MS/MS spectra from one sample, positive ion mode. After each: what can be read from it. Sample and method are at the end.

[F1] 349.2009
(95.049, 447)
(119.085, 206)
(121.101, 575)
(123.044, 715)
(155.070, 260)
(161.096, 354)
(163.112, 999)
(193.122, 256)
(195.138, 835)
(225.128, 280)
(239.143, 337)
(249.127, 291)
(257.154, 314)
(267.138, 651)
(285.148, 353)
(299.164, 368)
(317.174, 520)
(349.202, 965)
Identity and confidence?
The ion is C20H29O5+. Estimated probability 0.99. It comes off at 491 s.
Peak assignments: 349.202: C20H29O5+ precursor; 317.174: C19H25O4+ (CH4O lost); 299.164: C19H23O3+ (CH6O2 lost); 285.148: C18H21O3+ (C2H8O2 lost); 267.138: C18H19O2+ (C2H10O3 lost); 257.154: C17H21O2+ (C3H8O3 lost); 249.127: C18H17O+ (C2H12O4 lost); 239.143: C17H19O+ (C3H10O4 lost); 195.138: C12H19O2+ (C8H10O3 lost); 193.122: C12H17O2+ (C8H12O3 lost); 163.112: C11H15O+ (C9H14O4 lost); 161.096: C11H13O+ (C9H16O4 lost); 155.070: C8H11O3+ (C12H18O2 lost); 123.044: C7H7O2+; 121.101: C9H13+; 119.085: C9H11+; 95.049: C6H7O+

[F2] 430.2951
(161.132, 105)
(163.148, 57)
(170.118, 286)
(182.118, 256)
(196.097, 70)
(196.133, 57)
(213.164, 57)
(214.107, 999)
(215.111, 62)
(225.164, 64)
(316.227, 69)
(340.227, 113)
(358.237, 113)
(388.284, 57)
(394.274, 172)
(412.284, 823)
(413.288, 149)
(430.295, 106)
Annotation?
[M+H]+ of C26H39NO4; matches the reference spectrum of CCC(C)c1c(O)c(C(=O)C2C3C(C)CC(C)CC3C=CC2C2(C)OC2C)c(O)n1C. It comes off at 481 s.
Peak assignments: 430.295: C26H40NO4+ precursor; 412.284: C26H38NO3+ (H2O lost); 394.274: C26H36NO2+ (2 H2O lost); 388.284: C24H38NO3+ (C2H2O lost); 358.237: C22H32NO3+ (C4H8O lost); 340.227: C22H30NO2+ (C4H10O2 lost); 316.227: C20H30NO2+ (C6H10O2 lost); 225.164: C17H21+; 214.107: C10H16NO4+; 213.164: C16H21+; 196.133: C11H18NO2+; 196.097: C10H14NO3+; 182.118: C10H16NO2+; 170.118: C9H16NO2+; 163.148: C12H19+; 161.132: C12H17+

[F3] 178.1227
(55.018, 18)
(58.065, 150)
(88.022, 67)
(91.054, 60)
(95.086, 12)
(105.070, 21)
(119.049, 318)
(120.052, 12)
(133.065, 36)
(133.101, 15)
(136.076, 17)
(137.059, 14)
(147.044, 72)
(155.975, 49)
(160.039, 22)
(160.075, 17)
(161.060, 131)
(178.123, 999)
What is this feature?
The ion is C11H16NO+. Estimated probability 0.96. It comes off at 476 s.
Candidates for C11H16NO [M]+, with the chance of each: (2-formylphenyl)methyl-trimethylazanium, C[N+](C)(C)Cc1ccccc1C=O (0.25); trimethyl(phenacyl)azanium, C[N+](C)(C)CC(=O)c1ccccc1 (0.04); (3-formylphenyl)methyl-trimethylazanium, C[N+](C)(C)Cc1cccc(C=O)c1 (0.03); not listed (0.68)
Peak assignments: 178.123: C11H16NO+ precursor; 136.076: C8H10NO+ (C3H6 lost); 133.101: C10H13+ (CH3NO lost); 133.065: C9H9O+ (C2H7N lost); 119.049: C8H7O+ (C3H9N lost); 105.070: C8H9+ (C3H7NO lost); 91.054: C7H7+ (C4H9NO lost); 58.065: C3H8N+ (C8H8O lost); 55.018: C3H3O+ (C8H13N lost)

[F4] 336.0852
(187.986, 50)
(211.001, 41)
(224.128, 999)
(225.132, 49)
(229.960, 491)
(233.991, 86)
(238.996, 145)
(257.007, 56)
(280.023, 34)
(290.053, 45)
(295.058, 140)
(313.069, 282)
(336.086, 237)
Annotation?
No annotation. It comes off at 474 s.

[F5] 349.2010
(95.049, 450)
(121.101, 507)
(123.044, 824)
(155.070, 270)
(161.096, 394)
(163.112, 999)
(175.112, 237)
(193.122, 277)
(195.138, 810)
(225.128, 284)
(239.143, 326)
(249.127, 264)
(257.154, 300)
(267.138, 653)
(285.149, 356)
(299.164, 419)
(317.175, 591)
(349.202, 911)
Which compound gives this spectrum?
The ion is C20H29O5+. Estimated probability 0.99. It comes off at 469 s.
Peak assignments: 349.202: C20H29O5+ precursor; 317.175: C19H25O4+ (CH4O lost); 299.164: C19H23O3+ (CH6O2 lost); 285.149: C18H21O3+ (C2H8O2 lost); 267.138: C18H19O2+ (C2H10O3 lost); 257.154: C17H21O2+ (C3H8O3 lost); 249.127: C18H17O+ (C2H12O4 lost); 239.143: C17H19O+ (C3H10O4 lost); 195.138: C12H19O2+ (C8H10O3 lost); 193.122: C12H17O2+ (C8H12O3 lost); 175.112: C12H15O+ (C8H14O4 lost); 163.112: C11H15O+ (C9H14O4 lost); 161.096: C11H13O+ (C9H16O4 lost); 155.070: C8H11O3+ (C12H18O2 lost); 123.044: C7H7O2+; 121.101: C9H13+; 95.049: C6H7O+

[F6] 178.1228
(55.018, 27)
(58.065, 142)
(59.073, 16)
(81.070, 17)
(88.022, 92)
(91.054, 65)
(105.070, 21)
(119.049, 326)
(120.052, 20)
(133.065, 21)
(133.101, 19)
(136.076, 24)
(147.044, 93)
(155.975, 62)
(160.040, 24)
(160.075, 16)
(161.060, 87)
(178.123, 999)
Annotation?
The ion is C11H16NO+. Estimated probability 1.00. It comes off at 497 s.
Candidates for C11H16NO [M]+, with the chance of each: (2-formylphenyl)methyl-trimethylazanium, C[N+](C)(C)Cc1ccccc1C=O (0.16); trimethyl(phenacyl)azanium, C[N+](C)(C)CC(=O)c1ccccc1 (0.09); (3-formylphenyl)methyl-trimethylazanium, C[N+](C)(C)Cc1cccc(C=O)c1 (0.06); not listed (0.69)
Peak assignments: 178.123: C11H16NO+ precursor; 136.076: C8H10NO+ (C3H6 lost); 133.101: C10H13+ (CH3NO lost); 133.065: C9H9O+ (C2H7N lost); 119.049: C8H7O+ (C3H9N lost); 105.070: C8H9+ (C3H7NO lost); 91.054: C7H7+ (C4H9NO lost); 81.070: C6H9+ (C5H7NO lost); 58.065: C3H8N+ (C8H8O lost); 55.018: C3H3O+ (C8H13N lost)

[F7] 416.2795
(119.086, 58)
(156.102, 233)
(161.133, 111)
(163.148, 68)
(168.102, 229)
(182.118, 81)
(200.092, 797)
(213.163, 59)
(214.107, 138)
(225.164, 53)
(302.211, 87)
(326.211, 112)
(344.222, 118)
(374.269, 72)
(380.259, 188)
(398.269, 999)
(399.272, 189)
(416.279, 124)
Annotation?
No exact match. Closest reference: a known compound, CCC(C)c1c(O)c(C(=O)C2C3C(C)CC(C)CC3C=CC2C2(C)OC2C)c(O)n1C ([M+H]+ 430.2952), shifted by -14.0157 (-CH2). Likely C25H37NO4, observed as [M+H]+. Likely change: one CH2 fewer (demethylated form or lower homolog). Treat the relationship as a lead only. It comes off at 473 s.
Peak assignments: 416.279: C25H38NO4+ precursor; 398.269: C25H36NO3+ (H2O lost); 380.259: C25H34NO2+ (2 H2O lost); 374.269: C23H36NO3+ (C2H2O lost); 344.222: C21H30NO3+ (C4H8O lost); 326.211: C21H28NO2+ (C4H10O2 lost); 302.211: C19H28NO2+ (C6H10O2 lost); 225.164: C17H21+ (C8H17NO4 lost); 214.107: C10H16NO4+; 213.163: C16H21+; 200.092: C9H14NO4+; 182.118: C10H16NO2+; 168.102: C9H14NO2+; 163.148: C12H19+; 161.133: C12H17+; 156.102: C8H14NO2+; 119.086: C9H11+

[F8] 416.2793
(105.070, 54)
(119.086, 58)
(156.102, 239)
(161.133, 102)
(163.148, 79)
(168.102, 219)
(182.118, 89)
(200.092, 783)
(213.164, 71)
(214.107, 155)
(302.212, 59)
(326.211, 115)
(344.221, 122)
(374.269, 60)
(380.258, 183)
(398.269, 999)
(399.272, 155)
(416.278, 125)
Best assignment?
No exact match. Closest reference: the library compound, CCC(C)c1c(O)c(C(=O)C2C3C(C)CC(C)CC3C=CC2C2(C)OC2C)c(O)n1C ([M+H]+ 430.2952), shifted by -14.0157 (-CH2). Ion C25H38NO4+, neutral C25H37NO4. Likely change: one CH2 fewer (demethylated form or lower homolog). The scaffold is a hypothesis. It comes off at 483 s.
Peak assignments: 416.278: C25H38NO4+ precursor; 398.269: C25H36NO3+ (H2O lost); 380.258: C25H34NO2+ (2 H2O lost); 374.269: C23H36NO3+ (C2H2O lost); 344.221: C21H30NO3+ (C4H8O lost); 326.211: C21H28NO2+ (C4H10O2 lost); 302.212: C19H28NO2+ (C6H10O2 lost); 214.107: C10H16NO4+; 213.164: C16H21+; 200.092: C9H14NO4+; 182.118: C10H16NO2+; 168.102: C9H14NO2+; 163.148: C12H19+; 161.133: C12H17+; 156.102: C8H14NO2+; 119.086: C9H11+; 105.070: C8H9+

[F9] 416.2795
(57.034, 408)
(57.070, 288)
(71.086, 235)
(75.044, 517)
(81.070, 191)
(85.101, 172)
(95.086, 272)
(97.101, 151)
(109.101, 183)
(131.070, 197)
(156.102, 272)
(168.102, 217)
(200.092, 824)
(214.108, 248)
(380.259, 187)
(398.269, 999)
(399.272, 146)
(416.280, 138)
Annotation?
Ion C25H38NO4+, likely [M+H]+ of C25H37NO4; structure open. Estimated probability 0.93. It comes off at 494 s.
Peak assignments: 416.280: C25H38NO4+ precursor; 398.269: C25H36NO3+ (H2O lost); 380.259: C25H34NO2+ (2 H2O lost); 214.108: C10H16NO4+; 200.092: C9H14NO4+; 168.102: C9H14NO2+; 156.102: C8H14NO2+; 131.070: C6H11O3+; 109.101: C8H13+; 97.101: C7H13+; 95.086: C7H11+; 85.101: C6H13+; 81.070: C6H9+; 75.044: C3H7O2+; 71.086: C5H11+; 57.070: C4H9+; 57.034: C3H5O+

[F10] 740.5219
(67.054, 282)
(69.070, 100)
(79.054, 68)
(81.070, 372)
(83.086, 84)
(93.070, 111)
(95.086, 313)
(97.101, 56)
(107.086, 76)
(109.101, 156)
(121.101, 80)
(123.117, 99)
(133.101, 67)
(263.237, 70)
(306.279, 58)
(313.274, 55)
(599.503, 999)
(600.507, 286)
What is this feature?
phosphatidylethanolamine; PE 36:4; C41H74NO8P; [M+H]+. Sum composition; the individual chains are not resolved. It comes off at 488 s.
Peak assignments: 599.503: C39H67O4+ (C2H8NO4P lost); 313.274: C19H37O3+; 306.279: C20H36NO+; 263.237: C18H31O+; 133.101: C10H13+; 123.117: C9H15+; 121.101: C9H13+; 109.101: C8H13+; 107.086: C8H11+; 97.101: C7H13+; 95.086: C7H11+; 93.070: C7H9+; 83.086: C6H11+; 81.070: C6H9+; 79.054: C6H7+; 69.070: C5H9+; 67.054: C5H7+

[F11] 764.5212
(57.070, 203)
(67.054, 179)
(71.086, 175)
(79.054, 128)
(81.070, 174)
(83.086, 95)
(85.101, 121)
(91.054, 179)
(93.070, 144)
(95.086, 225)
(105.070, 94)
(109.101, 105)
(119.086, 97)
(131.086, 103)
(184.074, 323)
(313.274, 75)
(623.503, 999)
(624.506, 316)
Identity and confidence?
The ion is C43H75NO8P+. Estimated probability 1.00. It comes off at 487 s.
Peak assignments: 623.503: C41H67O4+ (C2H8NO4P lost); 313.274: C19H37O3+; 184.074: C5H15NO4P+; 131.086: C10H11+; 119.086: C9H11+; 109.101: C8H13+; 105.070: C8H9+; 95.086: C7H11+; 93.070: C7H9+; 91.054: C7H7+; 85.101: C6H13+; 83.086: C6H11+; 81.070: C6H9+; 79.054: C6H7+; 71.086: C5H11+; 67.054: C5H7+; 57.070: C4H9+

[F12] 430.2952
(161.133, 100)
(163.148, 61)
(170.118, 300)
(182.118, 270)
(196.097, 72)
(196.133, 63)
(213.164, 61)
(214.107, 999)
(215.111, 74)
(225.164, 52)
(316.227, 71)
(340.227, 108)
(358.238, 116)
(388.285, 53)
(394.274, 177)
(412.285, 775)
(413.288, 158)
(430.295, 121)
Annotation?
Level 2: C26H39NO4 | [M+H]+ | c1(O)c(C(=O)C2C3C(C)CC(C)CC3C=CC2C2(C)OC2C)c(O)c(C(C)CC)n1C. It comes off at 492 s.
Peak assignments: 430.295: C26H40NO4+ precursor; 412.285: C26H38NO3+ (H2O lost); 394.274: C26H36NO2+ (2 H2O lost); 388.285: C24H38NO3+ (C2H2O lost); 358.238: C22H32NO3+ (C4H8O lost); 340.227: C22H30NO2+ (C4H10O2 lost); 316.227: C20H30NO2+ (C6H10O2 lost); 225.164: C17H21+; 214.107: C10H16NO4+; 213.164: C16H21+; 196.133: C11H18NO2+; 196.097: C10H14NO3+; 182.118: C10H16NO2+; 170.118: C9H16NO2+; 163.148: C12H19+; 161.133: C12H17+

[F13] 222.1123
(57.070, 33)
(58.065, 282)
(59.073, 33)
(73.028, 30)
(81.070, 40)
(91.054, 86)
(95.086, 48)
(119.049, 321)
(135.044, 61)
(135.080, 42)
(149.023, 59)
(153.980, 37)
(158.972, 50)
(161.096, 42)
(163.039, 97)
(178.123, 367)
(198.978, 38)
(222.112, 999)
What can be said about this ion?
The ion is C12H16NO3+. Estimated probability 1.00. It comes off at 469 s.
Peak assignments: 222.112: C12H16NO3+ precursor; 178.123: C11H16NO+ (CO2 lost); 163.039: C9H7O3+ (C3H9N lost); 161.096: C11H13O+ (CH3NO2 lost); 149.023: C8H5O3+ (C4H11N lost); 135.080: C9H11O+ (C3H5NO2 lost); 135.044: C8H7O2+ (C4H9NO lost); 119.049: C8H7O+ (C4H9NO2 lost); 95.086: C7H11+ (C5H5NO3 lost); 91.054: C7H7+ (C5H9NO3 lost); 81.070: C6H9+ (C6H7NO3 lost); 73.028: C3H5O2+ (C9H11NO lost); 58.065: C3H8N+ (C9H8O3 lost); 57.070: C4H9+ (C8H7NO3 lost)

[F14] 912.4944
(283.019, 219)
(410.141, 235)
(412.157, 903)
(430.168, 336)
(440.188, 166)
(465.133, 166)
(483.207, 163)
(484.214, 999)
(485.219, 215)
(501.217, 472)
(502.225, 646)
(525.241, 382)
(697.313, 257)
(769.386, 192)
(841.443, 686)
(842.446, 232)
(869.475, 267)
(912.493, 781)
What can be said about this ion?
Not annotated. It comes off at 497 s.

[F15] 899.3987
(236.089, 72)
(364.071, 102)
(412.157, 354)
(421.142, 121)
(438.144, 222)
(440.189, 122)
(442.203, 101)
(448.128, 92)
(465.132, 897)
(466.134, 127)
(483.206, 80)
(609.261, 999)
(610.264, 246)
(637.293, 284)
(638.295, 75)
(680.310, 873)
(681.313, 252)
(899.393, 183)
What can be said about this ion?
No confident match or formula. It comes off at 485 s.

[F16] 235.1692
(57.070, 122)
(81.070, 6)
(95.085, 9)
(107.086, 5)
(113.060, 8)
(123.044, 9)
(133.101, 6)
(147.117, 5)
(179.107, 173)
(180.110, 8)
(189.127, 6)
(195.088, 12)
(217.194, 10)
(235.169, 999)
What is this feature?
The ion is C15H23O2+. Estimated probability 1.00. It comes off at 472 s.
Peak assignments: 235.169: C15H23O2+ precursor; 179.107: C11H15O2+ (C4H8 lost); 123.044: C7H7O2+ (C8H16 lost); 113.060: C6H9O2+ (C9H14 lost); 95.085: C7H11+ (C8H12O2 lost); 57.070: C4H9+ (C11H14O2 lost)

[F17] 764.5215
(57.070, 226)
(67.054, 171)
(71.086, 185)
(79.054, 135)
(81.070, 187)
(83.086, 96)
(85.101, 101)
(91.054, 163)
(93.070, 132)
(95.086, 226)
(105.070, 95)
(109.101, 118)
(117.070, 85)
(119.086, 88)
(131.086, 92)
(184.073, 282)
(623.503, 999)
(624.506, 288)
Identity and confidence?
The ion is C43H75NO8P+. Estimated probability 1.00. It comes off at 477 s.
Peak assignments: 623.503: C41H67O4+ (C2H8NO4P lost); 184.073: C5H15NO4P+; 131.086: C10H11+; 119.086: C9H11+; 117.070: C9H9+; 109.101: C8H13+; 105.070: C8H9+; 95.086: C7H11+; 93.070: C7H9+; 91.054: C7H7+; 85.101: C6H13+; 83.086: C6H11+; 81.070: C6H9+; 79.054: C6H7+; 71.086: C5H11+; 67.054: C5H7+; 57.070: C4H9+

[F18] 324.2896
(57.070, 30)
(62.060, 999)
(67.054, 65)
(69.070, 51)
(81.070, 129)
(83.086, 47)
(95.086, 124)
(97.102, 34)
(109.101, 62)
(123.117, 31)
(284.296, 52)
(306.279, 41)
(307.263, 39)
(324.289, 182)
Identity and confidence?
[M+H]+ of NAE 18:2, C20H37NO2. Estimated probability 0.97. It comes off at 493 s.
Peak assignments: 324.289: C20H38NO2+ precursor; 306.279: C20H36NO+ (H2O lost); 109.101: C8H13+; 95.086: C7H11+; 83.086: C6H11+; 81.070: C6H9+; 69.070: C5H9+; 67.054: C5H7+; 62.060: C2H8NO+

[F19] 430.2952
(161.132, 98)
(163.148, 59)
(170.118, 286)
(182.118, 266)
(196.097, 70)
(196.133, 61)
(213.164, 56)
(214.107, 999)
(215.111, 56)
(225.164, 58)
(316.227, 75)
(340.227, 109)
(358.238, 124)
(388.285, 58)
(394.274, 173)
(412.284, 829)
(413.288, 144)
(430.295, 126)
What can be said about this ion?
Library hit: CCC(C)c1c(O)c(C(=O)C2C3C(C)CC(C)CC3C=CC2C2(C)OC2C)c(O)n1C; C26H39NO4; [M+H]+. It comes off at 470 s.
Peak assignments: 430.295: C26H40NO4+ precursor; 412.284: C26H38NO3+ (H2O lost); 394.274: C26H36NO2+ (2 H2O lost); 388.285: C24H38NO3+ (C2H2O lost); 358.238: C22H32NO3+ (C4H8O lost); 340.227: C22H30NO2+ (C4H10O2 lost); 316.227: C20H30NO2+ (C6H10O2 lost); 225.164: C17H21+; 214.107: C10H16NO4+; 213.164: C16H21+; 196.133: C11H18NO2+; 196.097: C10H14NO3+; 182.118: C10H16NO2+; 170.118: C9H16NO2+; 163.148: C12H19+; 161.132: C12H17+

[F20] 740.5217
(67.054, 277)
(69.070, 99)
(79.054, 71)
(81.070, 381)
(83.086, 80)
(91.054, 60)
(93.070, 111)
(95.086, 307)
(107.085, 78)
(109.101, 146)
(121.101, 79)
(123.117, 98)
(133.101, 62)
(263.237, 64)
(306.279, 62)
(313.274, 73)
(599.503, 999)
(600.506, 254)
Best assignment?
Level 3: PE 36:4 | C41H74NO8P | [M+H]+. It comes off at 499 s.
Peak assignments: 599.503: C39H67O4+ (C2H8NO4P lost); 313.274: C19H37O3+; 306.279: C20H36NO+; 263.237: C18H31O+; 133.101: C10H13+; 123.117: C9H15+; 121.101: C9H13+; 109.101: C8H13+; 107.085: C8H11+; 95.086: C7H11+; 93.070: C7H9+; 91.054: C7H7+; 83.086: C6H11+; 81.070: C6H9+; 79.054: C6H7+; 69.070: C5H9+; 67.054: C5H7+

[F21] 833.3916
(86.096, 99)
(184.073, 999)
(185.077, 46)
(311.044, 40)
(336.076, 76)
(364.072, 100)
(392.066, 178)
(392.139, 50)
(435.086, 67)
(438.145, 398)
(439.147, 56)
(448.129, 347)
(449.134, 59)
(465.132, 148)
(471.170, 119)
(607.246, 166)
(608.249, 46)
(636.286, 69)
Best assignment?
No confident match or formula. It comes off at 503 s.

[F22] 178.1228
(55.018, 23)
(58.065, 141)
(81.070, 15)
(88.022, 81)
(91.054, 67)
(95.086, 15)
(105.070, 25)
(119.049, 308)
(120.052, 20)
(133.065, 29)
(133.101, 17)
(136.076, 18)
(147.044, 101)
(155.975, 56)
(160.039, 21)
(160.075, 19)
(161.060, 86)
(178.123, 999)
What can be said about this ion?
The ion is C11H16NO+. Estimated probability 0.94. It comes off at 487 s.
Candidates for C11H16NO [M]+, with the chance of each: trimethyl(phenacyl)azanium, C[N+](C)(C)CC(=O)c1ccccc1 (0.19); (2-formylphenyl)methyl-trimethylazanium, C[N+](C)(C)Cc1ccccc1C=O (0.06); not listed (0.75)
Peak assignments: 178.123: C11H16NO+ precursor; 136.076: C8H10NO+ (C3H6 lost); 133.101: C10H13+ (CH3NO lost); 133.065: C9H9O+ (C2H7N lost); 119.049: C8H7O+ (C3H9N lost); 105.070: C8H9+ (C3H7NO lost); 95.086: C7H11+ (C4H5NO lost); 91.054: C7H7+ (C4H9NO lost); 81.070: C6H9+ (C5H7NO lost); 58.065: C3H8N+ (C8H8O lost); 55.018: C3H3O+ (C8H13N lost)

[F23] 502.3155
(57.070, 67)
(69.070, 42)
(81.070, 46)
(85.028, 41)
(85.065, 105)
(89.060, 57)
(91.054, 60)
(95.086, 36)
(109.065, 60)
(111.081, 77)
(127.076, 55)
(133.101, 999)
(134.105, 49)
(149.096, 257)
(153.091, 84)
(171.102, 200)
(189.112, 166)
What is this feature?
Level 3: C29H40O6 | [M+NH4]+ | CCCc1ccc(C2OC(C(O)CO)C3OC(c4ccc(CCC)cc4)OC(CCC)C3O2)cc1 or isomer. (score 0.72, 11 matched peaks). It comes off at 468 s.
Peak assignments: 189.112: C9H17O4+; 171.102: C9H15O3+; 153.091: C9H13O2+; 149.096: C10H13O+; 133.101: C10H13+; 109.065: C7H9O+; 91.054: C7H7+; 85.065: C5H9O+

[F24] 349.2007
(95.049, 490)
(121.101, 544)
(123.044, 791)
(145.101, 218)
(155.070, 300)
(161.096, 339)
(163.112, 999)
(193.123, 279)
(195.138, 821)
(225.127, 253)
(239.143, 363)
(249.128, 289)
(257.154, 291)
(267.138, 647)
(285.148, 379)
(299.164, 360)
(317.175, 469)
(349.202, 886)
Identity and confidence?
The ion is C20H29O5+. Estimated probability 0.99. It comes off at 502 s.
Peak assignments: 349.202: C20H29O5+ precursor; 317.175: C19H25O4+ (CH4O lost); 299.164: C19H23O3+ (CH6O2 lost); 285.148: C18H21O3+ (C2H8O2 lost); 267.138: C18H19O2+ (C2H10O3 lost); 257.154: C17H21O2+ (C3H8O3 lost); 249.128: C18H17O+ (C2H12O4 lost); 239.143: C17H19O+ (C3H10O4 lost); 195.138: C12H19O2+ (C8H10O3 lost); 193.123: C12H17O2+ (C8H12O3 lost); 163.112: C11H15O+ (C9H14O4 lost); 161.096: C11H13O+ (C9H16O4 lost); 155.070: C8H11O3+ (C12H18O2 lost); 145.101: C11H13+; 123.044: C7H7O2+; 121.101: C9H13+; 95.049: C6H7O+

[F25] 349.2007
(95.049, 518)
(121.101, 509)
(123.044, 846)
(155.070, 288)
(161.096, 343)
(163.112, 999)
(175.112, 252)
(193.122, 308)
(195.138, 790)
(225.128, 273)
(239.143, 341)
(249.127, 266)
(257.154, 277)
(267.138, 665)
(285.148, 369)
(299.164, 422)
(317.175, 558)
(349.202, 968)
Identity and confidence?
The ion is C20H29O5+. Estimated probability 0.99. It comes off at 480 s.
Peak assignments: 349.202: C20H29O5+ precursor; 317.175: C19H25O4+ (CH4O lost); 299.164: C19H23O3+ (CH6O2 lost); 285.148: C18H21O3+ (C2H8O2 lost); 267.138: C18H19O2+ (C2H10O3 lost); 257.154: C17H21O2+ (C3H8O3 lost); 249.127: C18H17O+ (C2H12O4 lost); 239.143: C17H19O+ (C3H10O4 lost); 195.138: C12H19O2+ (C8H10O3 lost); 193.122: C12H17O2+ (C8H12O3 lost); 175.112: C12H15O+ (C8H14O4 lost); 163.112: C11H15O+ (C9H14O4 lost); 161.096: C11H13O+ (C9H16O4 lost); 155.070: C8H11O3+ (C12H18O2 lost); 123.044: C7H7O2+; 121.101: C9H13+; 95.049: C6H7O+

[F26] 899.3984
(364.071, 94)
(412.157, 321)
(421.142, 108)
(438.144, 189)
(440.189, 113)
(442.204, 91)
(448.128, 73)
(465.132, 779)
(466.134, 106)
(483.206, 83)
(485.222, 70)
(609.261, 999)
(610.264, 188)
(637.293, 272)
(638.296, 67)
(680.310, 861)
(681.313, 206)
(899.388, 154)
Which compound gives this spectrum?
No annotation. It comes off at 474 s.

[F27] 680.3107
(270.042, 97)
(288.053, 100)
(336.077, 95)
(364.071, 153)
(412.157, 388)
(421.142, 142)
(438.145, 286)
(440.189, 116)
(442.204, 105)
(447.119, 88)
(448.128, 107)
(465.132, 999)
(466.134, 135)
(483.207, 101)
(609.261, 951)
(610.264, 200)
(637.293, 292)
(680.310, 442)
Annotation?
Unknown. It comes off at 492 s.

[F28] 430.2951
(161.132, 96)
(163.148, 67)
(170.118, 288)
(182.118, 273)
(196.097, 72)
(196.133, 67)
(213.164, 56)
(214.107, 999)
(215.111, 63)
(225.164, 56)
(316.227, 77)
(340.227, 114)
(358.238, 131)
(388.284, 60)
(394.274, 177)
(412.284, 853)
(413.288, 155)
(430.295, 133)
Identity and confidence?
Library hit: CCC(C)c1c(O)c(C(=O)C2C3C(C)CC(C)CC3C=CC2C2(C)OC2C)c(O)n1C; C26H39NO4; [M+H]+. It comes off at 503 s.
Peak assignments: 430.295: C26H40NO4+ precursor; 412.284: C26H38NO3+ (H2O lost); 394.274: C26H36NO2+ (2 H2O lost); 388.284: C24H38NO3+ (C2H2O lost); 358.238: C22H32NO3+ (C4H8O lost); 340.227: C22H30NO2+ (C4H10O2 lost); 316.227: C20H30NO2+ (C6H10O2 lost); 225.164: C17H21+; 214.107: C10H16NO4+; 213.164: C16H21+; 196.133: C11H18NO2+; 196.097: C10H14NO3+; 182.118: C10H16NO2+; 170.118: C9H16NO2+; 163.148: C12H19+; 161.132: C12H17+

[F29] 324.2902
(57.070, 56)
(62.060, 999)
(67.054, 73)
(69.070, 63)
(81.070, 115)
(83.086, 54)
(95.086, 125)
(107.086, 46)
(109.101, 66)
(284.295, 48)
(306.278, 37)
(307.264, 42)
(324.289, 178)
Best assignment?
[M+H]+ of NAE 18:2, C20H37NO2. Estimated probability 0.97. It comes off at 471 s.
Peak assignments: 324.289: C20H38NO2+ precursor; 307.264: C20H35O2+ (NH3 lost); 109.101: C8H13+; 107.086: C8H11+; 95.086: C7H11+; 83.086: C6H11+; 81.070: C6H9+; 69.070: C5H9+; 67.054: C5H7+; 62.060: C2H8NO+; 57.070: C4H9+

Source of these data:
Mass spectrometer: Q Exactive
Study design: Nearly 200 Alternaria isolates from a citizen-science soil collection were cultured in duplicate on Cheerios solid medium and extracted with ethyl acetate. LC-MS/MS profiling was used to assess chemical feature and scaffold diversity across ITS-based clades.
Run type: standard
Method: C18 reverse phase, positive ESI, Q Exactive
Extract: ethyl acetate
Material: altertoxin II
Project: Chemical and Genetic Fungal Diversity
